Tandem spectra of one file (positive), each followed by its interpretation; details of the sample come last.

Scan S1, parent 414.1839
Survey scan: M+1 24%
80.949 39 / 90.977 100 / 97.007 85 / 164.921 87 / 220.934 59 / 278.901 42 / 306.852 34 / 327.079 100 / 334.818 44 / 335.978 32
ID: No annotation. It comes off at 34.6 min. Energy setting: 27.5.

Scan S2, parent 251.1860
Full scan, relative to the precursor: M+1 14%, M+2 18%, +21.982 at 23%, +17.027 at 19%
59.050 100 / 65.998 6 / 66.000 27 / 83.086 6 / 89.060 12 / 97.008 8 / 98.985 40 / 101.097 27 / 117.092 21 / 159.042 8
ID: C12H27O5+; most likely C12H26O5 as [M+H]+. No structure assigned. It comes off at 34.0 min. Energy setting: 27.5.
Ranked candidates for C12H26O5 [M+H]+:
  Tetrapropylene glycol, CC(O)COC(C)COC(C)COC(C)CO 31%
  1-[2-[2-(2-hydroxypropoxy)propoxy]propoxy]propan-2-ol, CC(O)COCC(C)OCC(C)OCC(C)O 6%
  3-[3-[3-(3-hydroxypropoxy)propoxy]propoxy]propan-1-ol, OCCCOCCCOCCCOCCCO 5%
  CC(O)COC(C)COCC(C)OCC(C)O 3%
  none of these 55%
Peak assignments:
  m/z 59.050 C3H7O+
  m/z 83.086 C6H11+
  m/z 89.060 C4H9O2+
  m/z 101.097 C6H13O+
  m/z 117.092 C6H13O2+

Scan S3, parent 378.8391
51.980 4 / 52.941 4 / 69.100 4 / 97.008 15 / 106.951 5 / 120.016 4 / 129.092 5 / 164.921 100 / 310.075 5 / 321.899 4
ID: Unassigned. It comes off at 34.1 min. Energy setting: 27.5.

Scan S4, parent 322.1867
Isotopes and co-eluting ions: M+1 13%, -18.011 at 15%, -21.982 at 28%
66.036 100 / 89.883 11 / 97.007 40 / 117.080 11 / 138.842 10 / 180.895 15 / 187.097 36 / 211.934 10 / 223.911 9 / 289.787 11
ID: Unknown. It comes off at 34.7 min. Energy setting: 27.5.

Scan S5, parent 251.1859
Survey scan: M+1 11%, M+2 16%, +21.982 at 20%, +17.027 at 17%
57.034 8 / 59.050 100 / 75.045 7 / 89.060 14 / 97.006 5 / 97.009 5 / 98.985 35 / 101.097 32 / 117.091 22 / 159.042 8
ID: C12H27O5+; most likely C12H26O5 as [M+H]+. No structure assigned. It comes off at 34.2 min. Energy setting: 27.5.
Ranked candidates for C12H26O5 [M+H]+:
  Tetrapropylene glycol, CC(O)COC(C)COC(C)COC(C)CO 31%
  1-[2-[2-(2-hydroxypropoxy)propoxy]propoxy]propan-2-ol, CC(O)COCC(C)OCC(C)OCC(C)O 6%
  3-[3-[3-(3-hydroxypropoxy)propoxy]propoxy]propan-1-ol, OCCCOCCCOCCCOCCCO 5%
  CC(O)COC(C)COCC(C)OCC(C)O 3%
  none of these 55%
Peak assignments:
  m/z 57.034 C3H5O+
  m/z 59.050 C3H7O+
  m/z 75.045 C3H7O2+
  m/z 89.060 C4H9O2+
  m/z 101.097 C6H13O+
  m/z 117.091 C6H13O2+

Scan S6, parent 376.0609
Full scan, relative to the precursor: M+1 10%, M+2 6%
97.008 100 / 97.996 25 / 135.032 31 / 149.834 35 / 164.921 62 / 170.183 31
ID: Not annotated. It comes off at 33.9 min. Energy setting: 27.5.

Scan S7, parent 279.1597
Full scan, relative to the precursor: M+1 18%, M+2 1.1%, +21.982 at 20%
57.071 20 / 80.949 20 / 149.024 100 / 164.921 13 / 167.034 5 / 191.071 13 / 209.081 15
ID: C16H23O4+; most likely C16H22O4 as [M+H]+. No structure assigned. It comes off at 34.1 min. Energy setting: 27.5.
Ranked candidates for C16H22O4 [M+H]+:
  2-O-pentan-2-yl 1-O-propyl benzene-1,2-dicarboxylate, CCCOC(=O)c1ccccc1C(=O)OC(C)CCC 5%
  Dibutyl phthalate, CCCCOC(=O)c1ccccc1C(=O)OCCCC 4%
  Diisobutyl phthalate, CC(C)COC(=O)c1ccccc1C(=O)OCC(C)C 3%
  none of these 88%
Peak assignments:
  m/z 57.071 C4H9+
  m/z 149.024 C8H5O3+
  m/z 167.034 C8H7O4+
  m/z 191.071 C11H11O3+ (C5H12O lost)
  m/z 209.081 C11H13O4+ (C5H10 lost)

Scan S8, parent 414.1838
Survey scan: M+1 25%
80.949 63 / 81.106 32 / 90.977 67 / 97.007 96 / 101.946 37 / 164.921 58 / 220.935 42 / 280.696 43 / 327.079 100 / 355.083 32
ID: Unassigned. It comes off at 34.8 min. Energy setting: 27.5.

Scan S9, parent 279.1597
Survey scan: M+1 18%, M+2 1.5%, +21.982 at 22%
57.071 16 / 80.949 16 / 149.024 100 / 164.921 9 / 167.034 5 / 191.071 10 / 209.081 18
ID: C16H23O4+; most likely C16H22O4 as [M+H]+. No structure assigned. Likely class: Benzene and substituted derivatives. It comes off at 34.5 min. Energy setting: 27.5.
Ranked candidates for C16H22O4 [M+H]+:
  2-O-pentan-2-yl 1-O-propyl benzene-1,2-dicarboxylate, CCCOC(=O)c1ccccc1C(=O)OC(C)CCC 6%
  Dibutyl phthalate, CCCCOC(=O)c1ccccc1C(=O)OCCCC 4%
  Diisobutyl phthalate, CC(C)COC(=O)c1ccccc1C(=O)OCC(C)C 3%
  none of these 87%
Peak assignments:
  m/z 57.071 C4H9+
  m/z 149.024 C8H5O3+
  m/z 167.034 C8H7O4+
  m/z 191.071 C11H11O3+ (C5H12O lost)
  m/z 209.081 C11H13O4+ (C5H10 lost)

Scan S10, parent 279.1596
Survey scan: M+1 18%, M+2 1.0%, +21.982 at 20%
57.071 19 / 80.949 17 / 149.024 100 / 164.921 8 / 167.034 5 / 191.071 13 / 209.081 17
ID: C16H23O4+; most likely C16H22O4 as [M+H]+. No structure assigned. It comes off at 34.8 min. Energy setting: 27.5.
Ranked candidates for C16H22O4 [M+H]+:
  2-O-pentan-2-yl 1-O-propyl benzene-1,2-dicarboxylate, CCCOC(=O)c1ccccc1C(=O)OC(C)CCC 5%
  Dibutyl phthalate, CCCCOC(=O)c1ccccc1C(=O)OCCCC 4%
  Diisobutyl phthalate, CC(C)COC(=O)c1ccccc1C(=O)OCC(C)C 3%
  none of these 88%
Peak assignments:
  m/z 57.071 C4H9+
  m/z 149.024 C8H5O3+
  m/z 167.034 C8H7O4+
  m/z 191.071 C11H11O3+ (C5H12O lost)
  m/z 209.081 C11H13O4+ (C5H10 lost)

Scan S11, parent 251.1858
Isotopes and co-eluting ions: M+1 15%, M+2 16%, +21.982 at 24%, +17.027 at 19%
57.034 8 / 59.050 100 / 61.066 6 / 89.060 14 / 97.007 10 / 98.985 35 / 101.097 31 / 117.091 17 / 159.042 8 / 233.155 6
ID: C12H27O5+; most likely C12H26O5 as [M+H]+. No structure assigned. Likely class: Organooxygen compounds. It comes off at 34.8 min. Energy setting: 27.5.
Ranked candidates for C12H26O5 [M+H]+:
  Tetrapropylene glycol, CC(O)COC(C)COC(C)COC(C)CO 31%
  1-[2-[2-(2-hydroxypropoxy)propoxy]propoxy]propan-2-ol, CC(O)COCC(C)OCC(C)OCC(C)O 6%
  3-[3-[3-(3-hydroxypropoxy)propoxy]propoxy]propan-1-ol, OCCCOCCCOCCCOCCCO 5%
  CC(O)COC(C)COCC(C)OCC(C)O 3%
  none of these 55%
Peak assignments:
  m/z 57.034 C3H5O+
  m/z 59.050 C3H7O+
  m/z 61.066 C3H9O+
  m/z 89.060 C4H9O2+
  m/z 101.097 C6H13O+
  m/z 117.091 C6H13O2+

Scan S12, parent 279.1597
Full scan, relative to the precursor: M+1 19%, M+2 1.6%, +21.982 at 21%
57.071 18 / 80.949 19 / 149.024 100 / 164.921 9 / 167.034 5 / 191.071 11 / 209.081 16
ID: C16H23O4+; most likely C16H22O4 as [M+H]+. No structure assigned. Likely class: Benzene and substituted derivatives. It comes off at 34.6 min. Energy setting: 27.5.
Ranked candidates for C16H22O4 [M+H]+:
  2-O-pentan-2-yl 1-O-propyl benzene-1,2-dicarboxylate, CCCOC(=O)c1ccccc1C(=O)OC(C)CCC 5%
  Dibutyl phthalate, CCCCOC(=O)c1ccccc1C(=O)OCCCC 4%
  Diisobutyl phthalate, CC(C)COC(=O)c1ccccc1C(=O)OCC(C)C 3%
  none of these 88%
Peak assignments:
  m/z 57.071 C4H9+
  m/z 149.024 C8H5O3+
  m/z 167.034 C8H7O4+
  m/z 191.071 C11H11O3+ (C5H12O lost)
  m/z 209.081 C11H13O4+ (C5H10 lost)

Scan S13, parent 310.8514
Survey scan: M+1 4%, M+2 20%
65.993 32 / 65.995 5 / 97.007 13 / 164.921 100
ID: Unassigned. It comes off at 34.2 min. Energy setting: 27.5.

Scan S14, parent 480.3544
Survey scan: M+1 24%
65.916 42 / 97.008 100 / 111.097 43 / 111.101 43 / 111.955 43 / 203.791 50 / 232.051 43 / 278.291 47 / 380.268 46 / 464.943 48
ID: No annotation. It comes off at 34.0 min. Energy setting: 27.5.

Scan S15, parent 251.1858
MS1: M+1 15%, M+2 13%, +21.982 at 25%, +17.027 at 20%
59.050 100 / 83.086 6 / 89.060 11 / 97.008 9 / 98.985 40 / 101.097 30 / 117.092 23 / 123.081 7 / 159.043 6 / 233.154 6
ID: C12H27O5+; most likely C12H26O5 as [M+H]+. No structure assigned. Likely class: Organooxygen compounds. It comes off at 34.9 min. Energy setting: 27.5.
Ranked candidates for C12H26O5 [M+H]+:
  Tetrapropylene glycol, CC(O)COC(C)COC(C)COC(C)CO 31%
  1-[2-[2-(2-hydroxypropoxy)propoxy]propoxy]propan-2-ol, CC(O)COCC(C)OCC(C)OCC(C)O 6%
  3-[3-[3-(3-hydroxypropoxy)propoxy]propoxy]propan-1-ol, OCCCOCCCOCCCOCCCO 5%
  CC(O)COC(C)COCC(C)OCC(C)O 3%
  none of these 55%
Peak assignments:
  m/z 59.050 C3H7O+
  m/z 83.086 C6H11+
  m/z 89.060 C4H9O2+
  m/z 101.097 C6H13O+
  m/z 117.092 C6H13O2+
  m/z 123.081 C8H11O+

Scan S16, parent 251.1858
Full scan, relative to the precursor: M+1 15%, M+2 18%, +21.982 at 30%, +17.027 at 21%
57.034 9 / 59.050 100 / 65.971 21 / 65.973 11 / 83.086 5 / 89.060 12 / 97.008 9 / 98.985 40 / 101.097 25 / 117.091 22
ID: C12H27O5+; most likely C12H26O5 as [M+H]+. No structure assigned. It comes off at 34.4 min. Energy setting: 27.5.
Ranked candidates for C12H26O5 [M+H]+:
  Tetrapropylene glycol, CC(O)COC(C)COC(C)COC(C)CO 31%
  1-[2-[2-(2-hydroxypropoxy)propoxy]propoxy]propan-2-ol, CC(O)COCC(C)OCC(C)OCC(C)O 6%
  3-[3-[3-(3-hydroxypropoxy)propoxy]propoxy]propan-1-ol, OCCCOCCCOCCCOCCCO 5%
  CC(O)COC(C)COCC(C)OCC(C)O 3%
  none of these 55%
Peak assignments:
  m/z 57.034 C3H5O+
  m/z 59.050 C3H7O+
  m/z 83.086 C6H11+
  m/z 89.060 C4H9O2+
  m/z 101.097 C6H13O+
  m/z 117.091 C6H13O2+

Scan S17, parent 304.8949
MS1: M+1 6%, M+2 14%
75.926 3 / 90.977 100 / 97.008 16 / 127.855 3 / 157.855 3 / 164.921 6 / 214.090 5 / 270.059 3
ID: Not annotated. It comes off at 34.5 min. Energy setting: 27.5.

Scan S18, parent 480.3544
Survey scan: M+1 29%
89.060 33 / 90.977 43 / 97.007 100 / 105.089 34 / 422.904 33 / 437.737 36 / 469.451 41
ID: Not annotated. It comes off at 34.5 min. Energy setting: 27.5.

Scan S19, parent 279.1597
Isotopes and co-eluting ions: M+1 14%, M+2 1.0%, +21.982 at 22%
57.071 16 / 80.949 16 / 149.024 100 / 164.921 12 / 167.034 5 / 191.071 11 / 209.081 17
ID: C16H23O4+; most likely C16H22O4 as [M+H]+. No structure assigned. Likely class: Benzene and substituted derivatives. It comes off at 34.3 min. Energy setting: 27.5.
Ranked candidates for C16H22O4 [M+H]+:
  2-O-pentan-2-yl 1-O-propyl benzene-1,2-dicarboxylate, CCCOC(=O)c1ccccc1C(=O)OC(C)CCC 5%
  Dibutyl phthalate, CCCCOC(=O)c1ccccc1C(=O)OCCCC 4%
  Diisobutyl phthalate, CC(C)COC(=O)c1ccccc1C(=O)OCC(C)C 3%
  none of these 88%
Peak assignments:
  m/z 57.071 C4H9+
  m/z 149.024 C8H5O3+
  m/z 167.034 C8H7O4+
  m/z 191.071 C11H11O3+ (C5H12O lost)
  m/z 209.081 C11H13O4+ (C5H10 lost)

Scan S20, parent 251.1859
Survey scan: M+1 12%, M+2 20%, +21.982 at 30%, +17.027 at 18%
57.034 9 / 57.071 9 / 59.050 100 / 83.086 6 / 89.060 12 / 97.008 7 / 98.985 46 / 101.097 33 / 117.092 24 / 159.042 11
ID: C12H27O5+; most likely C12H26O5 as [M+H]+. No structure assigned. Likely class: Organooxygen compounds. It comes off at 34.6 min. Energy setting: 27.5.
Ranked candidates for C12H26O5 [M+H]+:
  Tetrapropylene glycol, CC(O)COC(C)COC(C)COC(C)CO 31%
  1-[2-[2-(2-hydroxypropoxy)propoxy]propoxy]propan-2-ol, CC(O)COCC(C)OCC(C)OCC(C)O 6%
  3-[3-[3-(3-hydroxypropoxy)propoxy]propoxy]propan-1-ol, OCCCOCCCOCCCOCCCO 5%
  CC(O)COC(C)COCC(C)OCC(C)O 3%
  none of these 55%
Peak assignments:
  m/z 57.034 C3H5O+
  m/z 57.071 C4H9+
  m/z 59.050 C3H7O+
  m/z 83.086 C6H11+
  m/z 89.060 C4H9O2+
  m/z 101.097 C6H13O+
  m/z 117.092 C6H13O2+

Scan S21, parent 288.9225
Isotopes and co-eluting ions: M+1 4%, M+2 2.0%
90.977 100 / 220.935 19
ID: Unknown. It comes off at 34.7 min. Energy setting: 27.5.

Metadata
Species: Homo sapiens
Instrument: Thermo Q Exactive Orbitrap
Study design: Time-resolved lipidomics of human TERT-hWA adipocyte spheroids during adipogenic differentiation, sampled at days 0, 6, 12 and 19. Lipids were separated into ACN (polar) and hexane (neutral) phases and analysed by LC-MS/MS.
Extract: ACN phase
Strain: TERT-hWA
Treatment: adipogenic differentiation cocktail
Material: Adipocyte spheroids
Time: day 0
Method: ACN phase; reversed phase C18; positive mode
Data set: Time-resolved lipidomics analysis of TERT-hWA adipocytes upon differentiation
